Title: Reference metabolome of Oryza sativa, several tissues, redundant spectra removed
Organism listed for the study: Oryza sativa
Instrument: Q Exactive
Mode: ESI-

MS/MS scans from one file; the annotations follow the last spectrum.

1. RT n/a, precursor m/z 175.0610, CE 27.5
131.0712[100] <C6H11O3- (CO2 lost)>
175.0611[100] <C7H11O5- (precursor)>
59.0138[82] <C2H3O2->
113.0607[43] <C6H9O2- (CH2O3 lost)>
85.0658[35] <C5H9O- (C2H2O4 lost)>
157.0503[28] <C7H9O4- (H2O lost)>
87.0087[21] <C3H3O3- (C4H8O2 lost)>
157.0142[17]
115.0399[14] <C5H7O3- (C2H4O2 lost)>
71.0501[11] <C4H7O->
69.0344[10] <C4H5O->
129.0558[9] <C6H9O3- (CH2O2 lost)>
85.0295[9] <C4H5O2- (C3H6O3 lost)>
87.0450[9] <C4H7O2- (C3H4O3 lost)>
2. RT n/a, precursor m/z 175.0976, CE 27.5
175.0976[100] <C8H15O4- (precursor)>
75.0087[56] <C2H3O3->
72.9930[45] <C2HO3->
131.0503[10]
129.0921[9] <C7H13O2- (CH2O2 lost)>
130.0422[2]
3. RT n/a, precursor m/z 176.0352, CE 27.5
176.0352[100] <C9H6NO3- (precursor)>
134.0247[44] <C7H4NO2- (C2H2O lost)>
132.0455[9] <C8H6NO- (CO2 lost)>
148.0404[4] <C8H6NO2- (CO lost)>
106.0298[2] <C6H4NO- (C3H2O2 lost)>

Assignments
1 (175.0610): Composition C7H11O5-; not identified further.
2 (175.0976): Formula only (level 4): ion C8H15O4-; adduct uncertain.
3 (176.0352): Ion C9H6NO3-, likely [M-H]- of C9H7NO3; structure open.
Possible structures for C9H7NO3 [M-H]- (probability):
- 0.23 ABOA, CC(=O)c1cccc2oc(=O)[nH]c12
- 0.09 1,4-dihydroxyquinolin-2-one, O=c1cc(O)c2ccccc2n1O
- 0.68 something else
